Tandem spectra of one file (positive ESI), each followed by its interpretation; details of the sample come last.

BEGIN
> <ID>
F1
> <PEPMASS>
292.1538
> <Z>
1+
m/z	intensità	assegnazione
292.155	100.0	C16H22NO4+ precursor
274.143	4.8	C16H20NO3+ (loss of H2O)
274.109	3.5
239.091	1.9
275.140	1.7
232.133	1.4	C14H18NO2+ (loss of C2H4O2)
257.102	1.3
230.153	1.3	C15H20NO+ (loss of CH2O3)
275.105	1.2
257.066	1.2
221.081	1.2	C12H13O4+ (loss of C4H9N)
193.085	1.1	C11H13O3+ (loss of C5H9NO)
247.096	1.1	C14H15O4+ (loss of C2H7N)
228.102	1.1	C14H14NO2+ (loss of C2H8O2)
99.044	0.7	C5H7O2+
204.101	0.6	C12H14NO2+ (loss of C4H8O2)
95.049	0.6	C6H7O+
151.075	0.6	C9H11O2+
97.065	0.6	C6H9O+
192.102	0.6	C11H14NO2+
246.112	0.6	C14H16NO3+ (loss of C2H6O)
202.122	0.6	C13H16NO+ (loss of C3H6O3)
239.056	0.6
165.054	0.5	C9H9O3+
162.091	0.5	C10H12NO+
246.149	0.5	C15H20NO2+ (loss of CH2O2)
109.065	0.5	C7H9O+
220.134	0.5
211.094	0.5
274.075	0.5
167.070	0.5	C9H11O3+
125.060	0.5	C7H9O2+
END
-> Ion formula C16H22NO4+; adduct and structure open. RT = 1.5 min

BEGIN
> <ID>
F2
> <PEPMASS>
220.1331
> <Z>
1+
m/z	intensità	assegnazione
220.132	100.0	C13H18NO2+ precursor
202.122	6.3	C13H16NO+ (loss of H2O)
120.057	5.7	C8H8O+•
174.127	3.7	C12H16N+ (loss of CH2O2)
90.055	1.3	C3H8NO2+
174.091	1.2	C11H12NO+ (loss of C2H6O)
202.085	1.2
80.026	1.2	C5H4O+•
124.075	1.0	C7H10NO+ (loss of C6H8O)
203.080	0.9
156.101	0.9	C8H14NO2+ (loss of C5H4)
189.065	0.9
185.080	0.9
218.026	0.9
110.059	0.9	C6H8NO+
128.070	0.8	C6H10NO2+ (loss of C7H8)
192.100	0.8
138.054	0.7	C7H8NO2+ (loss of C6H10)
184.096	0.7
111.043	0.7	C6H7O2+
175.086	0.7
167.069	0.6
176.106	0.6	C11H14NO+ (loss of C2H4O)
142.086	0.6	C7H12NO2+ (loss of C6H6)
125.060	0.5	C7H9O2+ (loss of C6H9N)
END
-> Ion formula C13H18NO2+; adduct and structure open. RT = 1.4 min

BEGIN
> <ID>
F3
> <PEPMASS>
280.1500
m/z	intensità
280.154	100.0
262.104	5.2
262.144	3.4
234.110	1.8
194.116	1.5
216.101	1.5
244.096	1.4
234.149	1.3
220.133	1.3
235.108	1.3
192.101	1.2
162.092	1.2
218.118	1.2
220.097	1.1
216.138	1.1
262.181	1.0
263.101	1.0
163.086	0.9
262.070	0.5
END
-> Not annotated. RT = 1.4 min

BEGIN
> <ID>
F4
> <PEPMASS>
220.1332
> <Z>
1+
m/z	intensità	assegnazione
220.132	100.0	C13H18NO2+ precursor
120.057	6.8	C8H8O+•
202.122	6.4	C13H16NO+ (loss of H2O)
174.127	4.3	C12H16N+ (loss of CH2O2)
80.026	2.0	C5H4O+•
202.083	1.3
174.090	1.2
90.055	1.1	C3H8NO2+
189.066	1.0
185.080	0.9
175.085	0.8
110.059	0.7	C6H8NO+
85.064	0.7	C5H9O+
123.116	0.7	C9H15+ (loss of C4H3NO2)
176.106	0.6	C11H14NO+ (loss of C2H4O)
167.069	0.6
170.080	0.6
146.096	0.6	C10H12N+ (loss of C3H6O2)
124.075	0.5	C7H10NO+ (loss of C6H8O)
125.059	0.5	C7H9O2+ (loss of C6H9N)
160.111	0.5	C11H14N+ (loss of C2H4O2)
138.091	0.5	C8H12NO+ (loss of C5H6O)
164.083	0.5
113.059	0.5	C6H9O2+
156.101	0.5	C8H14NO2+ (loss of C5H4)
END
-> Ion formula C13H18NO2+; adduct and structure open. RT = 1.5 min

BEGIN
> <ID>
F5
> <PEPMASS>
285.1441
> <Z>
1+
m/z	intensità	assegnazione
285.144	100.0	C13H21N2O5+ precursor
197.092	28.6	C9H13N2O3+ (loss of C4H8O2)
241.081	18.0	C10H13N2O5+ (loss of C3H8)
270.120	15.1	C12H18N2O5+•
226.131	12.6	C11H18N2O3+•
195.112	2.4	C10H15N2O2+ (loss of C3H6O3)
239.103	2.3	C11H15N2O4+ (loss of C2H6O)
267.134	2.3	C13H19N2O4+ (loss of H2O)
267.098	1.1
138.055	1.0	C7H8NO2+
239.140	0.9
225.123	0.8
249.123	0.7
268.118	0.7
178.086	0.7	C10H12NO2+
222.076	0.6
109.065	0.6
179.082	0.6	C9H11N2O2+
237.123	0.6
END
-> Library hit: Palythene; C13H20N2O5; [M+H]+; C1(OC)=C(NC=CC)CC(O)(CO)CC1=NCC(=O)O. The isomer CCC=NC1=C(OC)C(=NCC(=O)O)CC(O)(CO)C1 fits about as well. (Carboxylic acids and derivatives). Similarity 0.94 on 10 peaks. RT = 1.4 min

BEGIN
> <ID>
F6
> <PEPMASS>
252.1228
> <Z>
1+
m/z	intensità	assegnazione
252.123	100.0	C13H18NO4+ precursor
234.112	27.8	C13H16NO3+ (loss of H2O)
124.076	17.2	C7H10NO+
111.044	8.8	C6H7O2+
234.078	3.0
234.146	2.3
216.102	2.2	C13H14NO2+ (loss of 2 H2O)
206.116	2.1	C12H16NO2+ (loss of CH2O2)
83.049	2.1	C5H7O+
190.086	2.1	C11H12NO2+ (loss of C2H6O2)
136.061	2.0
192.101	2.0	C11H14NO2+ (loss of C2H4O2)
188.107	1.8	C12H14NO+ (loss of CH2O2 + H2O)
235.109	1.4
208.096	1.3	C11H14NO3+ (loss of C2H4O)
207.113	1.3
108.081	1.2	C7H10N+
136.112	1.0
178.086	1.0
164.107	0.9
162.091	0.9
166.123	0.8
206.082	0.8
190.123	0.7
180.102	0.7
192.138	0.7
148.075	0.7
152.071	0.7
138.128	0.7
207.076	0.6
136.075	0.6
160.076	0.6
END
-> Ion formula C13H18NO4+; adduct and structure open. RT = 1.4 min

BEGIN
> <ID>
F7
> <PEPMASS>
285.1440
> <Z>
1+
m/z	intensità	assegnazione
285.144	100.0	C13H21N2O5+ precursor
197.092	27.7	C9H13N2O3+ (loss of C4H8O2)
241.081	16.6	C10H13N2O5+ (loss of C3H8)
270.121	14.6	C12H18N2O5+•
226.131	12.7	C11H18N2O3+•
239.104	3.1
267.134	2.6	C13H19N2O4+ (loss of H2O)
267.098	2.0
195.113	1.7	C10H15N2O2+ (loss of C3H6O3)
138.055	1.4	C7H8NO2+
249.122	1.1	C13H17N2O3+ (loss of 2 H2O)
268.119	1.1
241.191	1.0
124.075	1.0
105.070	0.8
268.081	0.8
225.123	0.8
154.086	0.8
239.138	0.7
END
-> C13H20N2O5, seen as [M+H]+; assigned to Palythene, CC=CNC1=C(OC)C(=NCC(=O)O)CC(O)(CO)C1. Class: Carboxylic acids and derivatives. RT = 1.3 min.
Candidates for C13H20N2O5 [M+H]+, with the chance of each: Palythene, CC=CNC1=C(OC)C(=NCC(=O)O)CC(O)(CO)C1: 98%; other: 2%

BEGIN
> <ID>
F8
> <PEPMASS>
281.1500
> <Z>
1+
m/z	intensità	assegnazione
281.151	100.0	C14H21N2O4+ precursor
263.139	18.7	C14H19N2O3+ (loss of H2O)
245.128	15.1	C14H17N2O2+ (loss of 2 H2O)
263.103	10.3
123.079	4.4
235.108	3.3
262.967	3.2
219.113	2.5	C12H15N2O2+ (loss of C2H6O2)
264.084	2.4
122.071	2.4
220.957	2.1
221.092	1.9	C11H13N2O3+ (loss of C3H8O)
245.092	1.9
219.149	1.9	C13H19N2O+ (loss of CH2O3)
207.113	1.6	C11H15N2O2+ (loss of C3H6O2)
264.124	1.5
234.961	1.4
221.129	1.4
237.124	1.4
174.091	1.4	C11H12NO+
193.097	1.3	C10H13N2O2+ (loss of C4H8O2)
120.080	1.3	C8H10N+
148.112	1.2	C10H14N+
218.080	1.2	C12H12NO3+ (loss of C2H9NO)
164.070	1.2	C9H10NO2+
165.102	1.2	C9H13N2O+
163.087	1.2	C9H11N2O+
134.096	1.2	C9H12N+
235.144	1.2	C13H19N2O2+ (loss of CH2O2)
216.951	0.7
191.118	0.7
193.134	0.7
191.082	0.7
177.066	0.7
147.091	0.7
217.098	0.7
END
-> Ion formula C14H21N2O4+; adduct and structure open. RT = 1.5 min

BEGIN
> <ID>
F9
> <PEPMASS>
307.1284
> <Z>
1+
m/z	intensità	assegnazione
307.129	100.0	C15H19N2O5+ precursor
289.118	18.1	C15H17N2O4+ (loss of H2O)
245.128	4.8	C14H17N2O2+ (loss of CH2O3)
289.154	4.0
271.108	2.9	C15H15N2O3+ (loss of 2 H2O)
122.060	2.8	C7H8NO+
261.123	2.6	C14H17N2O3+ (loss of CH2O2)
263.177	2.3
290.103	2.1
168.102	1.9	C9H14NO2+
152.070	1.8	C8H10NO2+
263.139	1.8	C14H19N2O3+ (loss of CO2)
176.107	1.7	C11H14NO+
162.092	1.6	C10H12NO+
243.114	1.1
289.083	0.9
95.049	0.9	C6H7O+
173.096	0.8	C12H13O+
85.028	0.8	C4H5O2+
290.141	0.8
244.095	0.8
147.080	0.7	C10H11O+
264.135	0.7
275.140	0.7
97.065	0.6
124.076	0.6
123.080	0.6
94.065	0.6
166.085	0.6
110.060	0.6
105.070	0.6
202.107	0.6
157.101	0.6
262.071	0.6
143.085	0.6
244.117	0.6
END
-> Ion formula C15H19N2O5+; adduct and structure open. RT = 1.3 min

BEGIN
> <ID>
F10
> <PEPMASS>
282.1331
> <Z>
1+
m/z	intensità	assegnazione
282.134	100.0	C14H20NO5+ precursor
236.128	23.4	C13H18NO3+ (loss of CH2O2)
178.086	11.2	C10H12NO2+
224.091	11.2	C11H14NO4+ (loss of C3H6O)
194.117	8.9	C11H16NO2+ (loss of C3H4O3)
151.075	8.4	C9H11O2+
149.096	7.1	C10H13O+
264.120	5.8
191.106	5.0	C12H15O2+ (loss of C2H5NO3)
240.122	4.9	C12H18NO4+ (loss of C2H2O)
264.163	3.7
264.082	3.6
222.111	3.4	C12H16NO3+ (loss of C2H4O2)
218.116	2.8	C13H16NO2+ (loss of CH2O2 + H2O)
246.112	2.7	C14H16NO3+ (loss of 2 H2O)
160.075	2.5	C10H10NO+
105.070	2.5	C8H9+
265.119	2.4
237.123	2.3
214.107	2.1	C10H16NO4+ (loss of C4H4O)
150.077	2.0
176.107	1.8	C11H14NO+
111.080	1.7	C7H11O+
223.107	1.7
80.050	1.7	C5H6N+
107.085	1.7	C8H11+
206.081	1.7	C11H12NO3+ (loss of C3H8O2)
180.139	1.6	C11H18NO+
154.050	1.6	C7H8NO3+
132.080	1.6	C9H10N+
164.071	1.6	C9H10NO2+
131.085	1.6	C10H11+
236.091	1.5	C12H14NO4+ (loss of C2H6O)
195.113	1.4
94.065	1.4	C6H8N+
126.055	1.4	C6H8NO2+
END
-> Likely formula C14H19NO5 ([M+H]+, ion C14H20NO5+). Class: Carboxylic acids and derivatives. RT = 1.3 min.
Candidates for C14H19NO5 [M+H]+, with the chance of each: CC(=O)C=CC=C(C)C1CNC(C(=O)O)C1CC(=O)O (in silico): 22%; other: 78%

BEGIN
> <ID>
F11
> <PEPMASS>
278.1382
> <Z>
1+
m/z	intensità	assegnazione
278.139	100.0	C15H20NO4+ precursor
260.128	4.1	C15H18NO3+ (loss of H2O)
232.133	3.1	C14H18NO2+ (loss of CH2O2)
144.066	2.0	C6H10NO3+
260.164	1.8
218.117	1.8	C13H16NO2+ (loss of C2H4O2)
261.125	1.6
260.094	1.6
216.138	1.5	C14H18NO+ (loss of CH2O3)
225.076	1.5
214.159	1.4
99.044	1.3	C5H7O2+
151.075	1.2	C9H11O2+
242.153	1.2
233.128	1.2
197.080	1.1	C10H13O4+ (loss of C5H7N)
160.112	1.1	C11H14N+
111.044	1.1	C6H7O2+
243.085	1.1
242.117	1.0	C15H16NO2+ (loss of 2 H2O)
261.095	0.8
232.096	0.7	C13H14NO3+ (loss of C2H6O)
109.065	0.7	C7H9O+
214.086	0.7	C13H12NO2+ (loss of C2H8O2)
124.076	0.7	C7H10NO+
146.096	0.6	C10H12N+
250.108	0.6
260.066	0.6
126.092	0.6	C7H12NO+
83.049	0.6	C5H7O+
120.081	0.6	C8H10N+
162.091	0.6	C10H12NO+
204.101	0.6	C12H14NO2+ (loss of C3H6O2)
214.122	0.5	C14H16NO+ (loss of CH2O2 + H2O)
139.075	0.5	C8H11O2+
95.049	0.5	C6H7O+
END
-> Tentative composition C15H20NO4+. RT = 1.3 min

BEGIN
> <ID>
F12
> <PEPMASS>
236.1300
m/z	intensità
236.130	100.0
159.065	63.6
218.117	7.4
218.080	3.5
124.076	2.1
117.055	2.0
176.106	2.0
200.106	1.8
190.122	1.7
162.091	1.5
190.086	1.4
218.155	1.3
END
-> No annotation. RT = 1.3 min
